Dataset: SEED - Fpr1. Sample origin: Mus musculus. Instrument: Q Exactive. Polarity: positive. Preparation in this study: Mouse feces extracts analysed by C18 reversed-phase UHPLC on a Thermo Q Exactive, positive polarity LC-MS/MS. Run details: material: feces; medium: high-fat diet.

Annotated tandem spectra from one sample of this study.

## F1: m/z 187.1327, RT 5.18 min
109.1012(100) [C8H13+]  67.0546(66) [C5H7+]  173.1173(22) [C9H17O3+]  81.0700(12) [C6H9+]  83.0856(11) [C6H11+]  88.0217(11)  155.1064(9) [C9H15O2+]  84.9598(9)  119.9753(8)  95.0855(7) [C7H11+]  111.0802(6) [C7H11O+]  91.0543(5) [C7H7+]  119.0856(5) [C9H11+]  55.9348(5)
-> Ion C10H19O3+, likely [M+H]+ of C10H18O3; structure open. Confidence 0.97.
Chance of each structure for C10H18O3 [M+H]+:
- Methyl 9-oxononanoate, COC(=O)CCCCCCCC=O 0.17
- something else 0.83

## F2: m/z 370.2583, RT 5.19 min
370.2591(100) [C20H36NO5+ precursor]  100.1120(37) [C6H14N+]  293.2100(19) [C18H29O3+]  67.0546(14) [C5H7+]  81.0699(13) [C6H9+]  95.0855(12) [C7H11+]  107.0854(10) [C8H11+]  83.0853(10) [C6H11+]  277.2157(10) [C18H29O2+]  109.1010(10) [C8H13+]  69.0701(9) [C5H9+]  119.0856(9) [C9H11+]  95.0491(9) [C6H7O+]  139.1116(9) [C9H15O+]
-> The ion is C20H36NO5+. Confidence 0.98.

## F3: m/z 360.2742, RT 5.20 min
69.0701(100) [C5H9+]  101.0962(75) [C6H13O+]  275.2003(70) [C18H27O2+]  293.2102(69) [C18H29O3+]  97.0647(63) [C6H9O+]  95.0855(62) [C7H11+]  81.0700(60) [C6H9+]  67.0546(51) [C5H7+]  93.0699(43) [C7H9+]  125.0961(25) [C8H13O+]  85.0648(23) [C5H9O+]  107.0858(23) [C8H11+]  147.1171(23) [C11H15+]  137.0958(23) [C9H13O+]
-> Ion C19H38NO5+, likely [M+NH4]+ of C19H34O5; structure open. Confidence 0.96.

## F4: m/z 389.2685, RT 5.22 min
353.2475(100) [C24H33O2+]  371.2586(52) [C24H35O3+]  335.2364(48) [C24H31O+]  389.2697(41) [C24H37O4+ precursor]  135.1166(33) [C10H15+]  95.0854(33) [C7H11+]  133.1011(31) [C10H13+]  173.1324(29) [C13H17+]  195.1385(27) [C12H19O2+]  107.0855(26) [C8H11+]  121.1012(26) [C9H13+]  81.0698(24) [C6H9+]  99.0440(24) [C5H7O2+]  147.1164(24) [C11H15+]
-> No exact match. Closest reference: ChenoDeoxyCholic acid, CC(CCC(=O)O)C1CCC2C3C(O)CC4CC(O)CCC4(C)C3CCC12C ([M+H-H2O]+ 375.2894), shifted by +13.9793 (+O -H2). Ion formula C24H37O4+. The formula is firmer than the structure.

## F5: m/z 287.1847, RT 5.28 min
81.0700(100) [C6H9+]  149.1324(66) [C11H17+]  195.1378(54) [C12H19O2+]  159.1166(54) [C12H15+]  93.0699(54) [C7H9+]  67.0545(50) [C5H7+]  95.0855(45) [C7H11+]  177.1274(41) [C12H17O+]  135.1169(40) [C10H15+]  107.0855(28) [C8H11+]  121.1012(20) [C9H13+]  133.1012(18) [C10H13+]  109.1013(18) [C8H13+]  269.1752(17) [C15H25O4+]
-> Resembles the [M+H]+ spectrum of Dodecanedioic acid (O=C(O)CCCCCCCCCCC(=O)O, m/z 231.1591); the precursor differs by +C3H4O. Ion C15H27O5+, neutral C15H26O5. Treat the relationship as a lead only.

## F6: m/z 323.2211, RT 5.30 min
109.0648(100) [C7H9O+]  81.0700(83) [C6H9+]  305.2105(51) [C19H29O3+]  323.2213(50) [C19H31O4+ precursor]  135.0802(39) [C9H11O+]  93.0700(29) [C7H9+]  95.0854(28) [C7H11+]  273.1846(28) [C18H25O2+]  159.1166(25) [C12H15+]  113.0596(23) [C6H9O2+]  79.0542(21) [C6H7+]  177.1275(21) [C12H17O+]  67.0546(20) [C5H7+]  121.1013(18) [C9H13+]
-> The ion is C19H31O4+. Confidence 1.00.

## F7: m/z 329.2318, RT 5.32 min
99.0804(100) [C6H11O+]  71.0858(92) [C5H11+]  277.2158(66)  151.1118(59) [C10H15O+]  179.1430(40) [C12H19O+]  161.1325(36) [C12H17+]  95.0855(30) [C7H11+]  163.1118(29) [C11H15O+]  81.0700(27) [C6H9+]  133.1012(21) [C10H13+]  93.0699(20) [C7H9+]  67.0545(18) [C5H7+]  119.0855(17) [C9H11+]  121.1012(16) [C9H13+]
-> Ion C18H33O5+, likely [M+H]+ of C18H32O5; structure open. Confidence 0.91.

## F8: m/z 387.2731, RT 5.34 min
195.1380(100) [C12H19O2+]  81.0700(88) [C6H9+]  177.1273(80) [C12H17O+]  159.1169(77) [C12H15+]  149.1326(69) [C11H17+]  67.0546(56) [C5H7+]  269.1741(53) [C15H25O4+]  135.1168(53) [C10H15+]  277.2156(43) [C18H29O2+]  93.0698(42) [C7H9+]  95.0854(40) [C7H11+]  103.0390(33) [C4H7O3+]  133.1012(31) [C10H13+]  179.1428(29) [C12H19O+]
-> Ion C21H39O6+, likely [M+H]+ of C21H38O6; structure open. Confidence 0.89.

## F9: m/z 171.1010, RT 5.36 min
97.1012(100) [C7H13+]  55.0547(93) [C4H7+]  87.0441(75) [C4H7O2+]  83.0856(64) [C6H11+]  89.0710(61)  88.9526(45)  72.0446(36)  148.9769(33)  125.0962(30) [C8H13O+]  107.0856(27) [C8H11+]  69.0701(23) [C5H9+]  81.0699(22) [C6H9+]  79.0544(19) [C6H7+]  130.9663(16)
-> The ion is C9H15O3+. Class: Lactones. Confidence 1.00.

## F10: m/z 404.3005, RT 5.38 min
81.0700(100) [C6H9+]  277.2158(86) [C18H29O2+]  195.1379(77) [C12H19O2+]  93.0699(69) [C7H9+]  67.0545(65) [C5H7+]  159.1169(63) [C12H15+]  95.0854(58) [C7H11+]  135.1168(51) [C10H15+]  149.1325(50) [C11H17+]  177.1275(49) [C12H17O+]  103.0388(45) [C4H7O3+]  269.1744(45)  99.0804(44) [C6H11O+]  109.1011(42) [C8H13+]
-> Ion C21H42NO6+, likely [M+NH4]+ of C21H38O6; structure open. Confidence 0.94.

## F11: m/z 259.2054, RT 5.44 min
105.0697(100) [C8H9+]  259.2050(92) [C18H27O+ precursor]  241.1948(85) [C18H25+]  161.1325(83) [C12H17+]  147.1170(69) [C11H15+]  185.1320(36) [C14H17+]  173.1325(36) [C13H17+]  225.1316(35)  131.0857(35) [C10H11+]  143.0854(33) [C11H11+]  117.0699(30) [C9H9+]  157.1010(27) [C12H13+]  91.0540(26) [C7H7+]  145.1010(25) [C11H13+]
-> The ion is C18H27O+. Class: Fatty Acyls. Confidence 1.00.

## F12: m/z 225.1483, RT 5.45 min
81.0336(100) [C5H5O+]  193.1223(65) [C12H17O2+]  83.0856(47) [C6H11+]  162.0072(46)  95.0491(45) [C6H7O+]  175.1118(31) [C12H15O+]  91.0542(29) [C7H7+]  84.9597(29)  157.1012(28) [C12H13+]  83.0492(28) [C5H7O+]  81.0699(27) [C6H9+]  133.1010(27) [C10H13+]  147.1167(26) [C11H15+]  93.0699(24) [C7H9+]
-> Ion C13H21O3+, likely [M+H]+ of C13H20O3; structure open. Confidence 0.97.
Chance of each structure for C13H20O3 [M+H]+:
- methyl 8-(furan-2-yl)octanoate, COC(=O)CCCCCCCc1ccco1 0.18
- something else 0.82
